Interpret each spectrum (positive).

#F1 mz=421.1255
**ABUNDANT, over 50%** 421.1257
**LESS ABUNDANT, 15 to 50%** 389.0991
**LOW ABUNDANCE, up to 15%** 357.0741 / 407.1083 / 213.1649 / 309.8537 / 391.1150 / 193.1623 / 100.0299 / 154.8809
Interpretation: Ion C22H22NaO7+, likely [M+Na]+ of C22H22O7; structure open. RT = 332 s.
Fragment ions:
421.1257 C22H22NaO7+ (precursor)
391.1150 C21H20NaO6+ loss of CH2O
389.0991 C21H18NaO6+ loss of CH4O

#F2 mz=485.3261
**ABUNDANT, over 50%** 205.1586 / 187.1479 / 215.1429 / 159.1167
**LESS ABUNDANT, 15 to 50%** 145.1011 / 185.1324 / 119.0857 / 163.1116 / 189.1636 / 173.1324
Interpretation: Level 3: related to the [M+H-H2O]+ ion of arjunic acid, CC1(C)CCC2(C(=O)O)CCC3(C)C(=CCC4C5(C)CC(O)C(O)C(C)(C)C5CCC43C)C2C1O, with +O -H2 (+13.9793 Da). That gives C30H45O5+. Likely change: CH2 oxidized to a carbonyl. The link is tentative. RT = 359 s.
Fragment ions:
215.1429 C15H19O+
205.1586 C14H21O+
189.1636 C14H21+
187.1479 C14H19+
185.1324 C14H17+
173.1324 C13H17+
163.1116 C11H15O+
159.1167 C12H15+
145.1011 C11H13+
119.0857 C9H11+

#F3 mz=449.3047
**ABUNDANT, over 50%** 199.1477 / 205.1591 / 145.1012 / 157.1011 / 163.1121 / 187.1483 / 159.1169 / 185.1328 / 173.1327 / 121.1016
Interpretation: Ion formula C30H41O3+; adduct and structure open. RT = 360 s.
Fragment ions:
205.1591 C14H21O+
199.1477 C15H19+
187.1483 C14H19+
185.1328 C14H17+
173.1327 C13H17+
163.1121 C11H15O+
159.1169 C12H15+
157.1011 C12H13+
145.1012 C11H13+
121.1016 C9H13+

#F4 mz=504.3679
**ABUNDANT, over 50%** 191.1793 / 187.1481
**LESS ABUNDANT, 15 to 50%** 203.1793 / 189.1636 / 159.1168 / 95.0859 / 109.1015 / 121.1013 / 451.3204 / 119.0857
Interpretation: Ion formula C30H50NO5+; adduct and structure open. Likely class: Prenol lipids. RT = 365 s.
Fragment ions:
451.3204 C30H43O3+ loss of 2 H2O + NH3
203.1793 C15H23+
191.1793 C14H23+
189.1636 C14H21+
187.1481 C14H19+
159.1168 C12H15+
121.1013 C9H13+
119.0857 C9H11+
109.1015 C8H13+
95.0859 C7H11+

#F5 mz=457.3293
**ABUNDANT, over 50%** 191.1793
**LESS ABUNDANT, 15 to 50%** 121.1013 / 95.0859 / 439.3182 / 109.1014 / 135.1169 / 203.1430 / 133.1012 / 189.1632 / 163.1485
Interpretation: Ion formula C29H45O4+; adduct and structure open. RT = 365 s.
Fragment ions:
203.1430 C14H19O+
191.1793 C14H23+
189.1632 C14H21+
163.1485 C12H19+
135.1169 C10H15+
133.1012 C10H13+
121.1013 C9H13+
109.1014 C8H13+
95.0859 C7H11+
Chance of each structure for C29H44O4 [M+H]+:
CC(C)=CCCC1=C2C(CC3(C)C2CC(O)C2C4(C)CCC(O)C(C)C4CCC23C)OC1=O: 10%
other: 90%

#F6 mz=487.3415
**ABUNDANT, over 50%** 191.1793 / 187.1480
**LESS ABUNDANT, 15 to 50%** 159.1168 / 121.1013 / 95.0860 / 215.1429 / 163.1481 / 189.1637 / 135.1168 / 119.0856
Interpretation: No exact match. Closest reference: Machaerogenin, CC1(CO)CC2C3=CCC4C5(C)CCC(O)C(C)(C)C5CCC4(C)C3(C)CCC23CC1OC3=O ([M+H]+ 471.3469), shifted by +15.9949 (+O). That gives C30H46O5 ([M+H]+). The scaffold is a hypothesis. RT = 367 s.
Fragment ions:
215.1429 C15H19O+
191.1793 C14H23+
189.1637 C14H21+
187.1480 C14H19+
163.1481 C12H19+
159.1168 C12H15+
135.1168 C10H15+
121.1013 C9H13+
119.0856 C9H11+
95.0860 C7H11+

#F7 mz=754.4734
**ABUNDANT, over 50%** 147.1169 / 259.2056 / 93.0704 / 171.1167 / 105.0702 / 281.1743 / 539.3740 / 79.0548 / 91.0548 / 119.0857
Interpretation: Best ion formula, uncertain: C40H68NO12+. This ion alone may not settle the call. RT = 376 s.
Fragment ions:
281.1743 C16H25O4+
259.2056 C18H27O+
171.1167 C13H15+
147.1169 C11H15+
119.0857 C9H11+
105.0702 C8H9+
93.0704 C7H9+
91.0548 C7H7+
79.0548 C6H7+

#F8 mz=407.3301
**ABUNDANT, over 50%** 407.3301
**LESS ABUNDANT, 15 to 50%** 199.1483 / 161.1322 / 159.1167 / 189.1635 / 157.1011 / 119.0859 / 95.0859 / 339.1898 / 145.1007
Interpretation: Ion formula C29H43O+; adduct and structure open. RT = 380 s.
Fragment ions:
407.3301 C29H43O+ (precursor)
199.1483 C15H19+
189.1635 C14H21+
161.1322 C12H17+
159.1167 C12H15+
157.1011 C12H13+
145.1007 C11H13+
119.0859 C9H11+
95.0859 C7H11+

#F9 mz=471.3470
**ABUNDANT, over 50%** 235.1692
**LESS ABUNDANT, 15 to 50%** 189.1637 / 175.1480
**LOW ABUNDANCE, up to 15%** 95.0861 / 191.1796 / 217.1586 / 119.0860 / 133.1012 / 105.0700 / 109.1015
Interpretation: C30H46O4, [M+H]+: enoxolone or an isomer (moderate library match). CC1(C(=O)O)CCC2(C)CCC3(C)C(=CC(=O)C4C5(C)CCC(O)C(C)(C)C5CCC43C)C2C1 Alternative with the same formula: CC1(C(=O)O)CCC2(C)CCC3(C)C(=C2C1)CC(=O)C1C2(C)CCC(O)C(C)(C)C2CCC13C. (Lipids and lipid-like molecules > Prenol lipids). RT = 453 s.
Fragment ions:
235.1692 C15H23O2+
217.1586 C15H21O+
191.1796 C14H23+
189.1637 C14H21+
175.1480 C13H19+
133.1012 C10H13+
119.0860 C9H11+
109.1015 C8H13+
95.0861 C7H11+

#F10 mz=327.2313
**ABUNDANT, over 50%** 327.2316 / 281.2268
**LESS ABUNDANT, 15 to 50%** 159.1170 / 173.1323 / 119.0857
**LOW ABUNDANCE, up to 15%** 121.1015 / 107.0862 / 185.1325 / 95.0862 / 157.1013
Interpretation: Ion formula C22H31O2+; adduct and structure open. RT = 461 s.
Fragment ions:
327.2316 C22H31O2+ (precursor)
281.2268 C21H29+ loss of CH2O2
185.1325 C14H17+ loss of C8H14O2
173.1323 C13H17+ loss of C9H14O2
159.1170 C12H15+ loss of C10H16O2
157.1013 C12H13+ loss of C10H18O2
121.1015 C9H13+
119.0857 C9H11+
107.0862 C8H11+
95.0862 C7H11+

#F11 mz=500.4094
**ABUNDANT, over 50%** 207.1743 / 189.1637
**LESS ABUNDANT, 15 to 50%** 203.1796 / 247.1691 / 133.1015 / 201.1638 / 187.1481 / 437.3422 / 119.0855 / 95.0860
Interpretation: Ion formula C32H54NO3+; adduct and structure open. RT = 490 s.
Fragment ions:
437.3422 C30H45O2+ loss of C2H9NO
247.1691 C16H23O2+
207.1743 C14H23O+
203.1796 C15H23+
201.1638 C15H21+
189.1637 C14H21+
187.1481 C14H19+
133.1015 C10H13+
119.0855 C9H11+
95.0860 C7H11+

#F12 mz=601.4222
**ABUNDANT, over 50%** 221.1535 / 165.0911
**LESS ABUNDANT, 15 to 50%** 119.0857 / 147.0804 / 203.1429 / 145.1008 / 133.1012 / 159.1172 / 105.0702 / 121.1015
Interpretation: Ion formula C40H57O4+; adduct and structure open. Likely class: Prenol lipids. RT = 565 s.
Fragment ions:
221.1535 C14H21O2+
203.1429 C14H19O+
165.0911 C10H13O2+
159.1172 C12H15+
147.0804 C10H11O+
145.1008 C11H13+
133.1012 C10H13+
121.1015 C9H13+
119.0857 C9H11+
105.0702 C8H9+

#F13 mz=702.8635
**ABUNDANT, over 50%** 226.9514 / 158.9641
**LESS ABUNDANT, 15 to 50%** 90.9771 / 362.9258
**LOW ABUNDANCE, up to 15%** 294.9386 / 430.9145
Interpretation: Unknown. RT = 595 s

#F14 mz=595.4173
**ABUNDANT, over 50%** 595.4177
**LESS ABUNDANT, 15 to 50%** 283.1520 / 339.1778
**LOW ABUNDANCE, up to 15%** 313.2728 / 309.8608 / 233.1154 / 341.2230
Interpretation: Ion C32H60NaO8+, likely [M+Na]+ of C32H60O8; structure open. RT = 599 s.
Fragment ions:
595.4177 C32H60NaO8+ (precursor)
339.1778 C16H28NaO6+
283.1520 C13H24NaO5+
233.1154 C12H18NaO3+

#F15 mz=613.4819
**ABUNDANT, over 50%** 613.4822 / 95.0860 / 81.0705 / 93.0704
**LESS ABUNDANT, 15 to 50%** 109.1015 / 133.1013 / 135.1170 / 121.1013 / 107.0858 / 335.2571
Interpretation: Ion C39H65O5+, likely [M+H]+ of C39H64O5; structure open. Likely class: Glycerolipids. RT = 607 s.
Fragment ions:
613.4822 C39H65O5+ (precursor)
135.1170 C10H15+
133.1013 C10H13+
121.1013 C9H13+
109.1015 C8H13+
107.0858 C8H11+
95.0860 C7H11+
93.0704 C7H9+
81.0705 C6H9+

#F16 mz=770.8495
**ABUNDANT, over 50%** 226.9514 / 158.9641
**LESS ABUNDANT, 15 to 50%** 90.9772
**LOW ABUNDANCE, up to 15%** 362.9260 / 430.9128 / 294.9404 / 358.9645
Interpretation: Unassigned. RT = 622 s

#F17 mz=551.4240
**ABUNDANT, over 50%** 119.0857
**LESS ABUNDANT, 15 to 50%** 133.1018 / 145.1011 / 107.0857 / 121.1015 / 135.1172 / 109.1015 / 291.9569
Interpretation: Best ion formula, uncertain: C40H55O+. Likely class: Prenol lipids. RT = 631 s.
Fragment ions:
145.1011 C11H13+
135.1172 C10H15+
133.1018 C10H13+
121.1015 C9H13+
119.0857 C9H11+
109.1015 C8H13+
107.0857 C8H11+

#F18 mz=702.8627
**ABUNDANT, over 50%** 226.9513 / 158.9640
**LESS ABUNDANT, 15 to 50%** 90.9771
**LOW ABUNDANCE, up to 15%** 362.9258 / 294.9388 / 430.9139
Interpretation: No annotation. RT = 632 s

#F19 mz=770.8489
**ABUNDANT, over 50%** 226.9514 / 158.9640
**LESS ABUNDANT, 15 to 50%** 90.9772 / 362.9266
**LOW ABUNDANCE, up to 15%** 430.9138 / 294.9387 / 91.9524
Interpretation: No confident match or formula. RT = 633 s

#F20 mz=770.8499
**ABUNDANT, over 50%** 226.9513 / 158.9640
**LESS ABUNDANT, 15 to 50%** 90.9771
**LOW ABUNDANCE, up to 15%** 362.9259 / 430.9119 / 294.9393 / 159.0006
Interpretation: No annotation. RT = 643 s

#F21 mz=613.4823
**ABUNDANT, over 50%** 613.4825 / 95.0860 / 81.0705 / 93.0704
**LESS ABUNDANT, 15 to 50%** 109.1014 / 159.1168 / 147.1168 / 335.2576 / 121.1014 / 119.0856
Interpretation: Ion C39H65O5+, likely [M+H]+ of C39H64O5; structure open. Likely class: Glycerolipids. RT = 660 s.
Fragment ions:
613.4825 C39H65O5+ (precursor)
335.2576 C21H35O3+
159.1168 C12H15+
147.1168 C11H15+
121.1014 C9H13+
119.0856 C9H11+
109.1014 C8H13+
95.0860 C7H11+
93.0704 C7H9+
81.0705 C6H9+

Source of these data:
Organism: Stachytarpheta cayennensis
MS platform: Q Exactive
Latitude and longitude as deposited: 21.62 N, 158.02 W
Material: plant
Extract: methanol-water (4:1)
Method: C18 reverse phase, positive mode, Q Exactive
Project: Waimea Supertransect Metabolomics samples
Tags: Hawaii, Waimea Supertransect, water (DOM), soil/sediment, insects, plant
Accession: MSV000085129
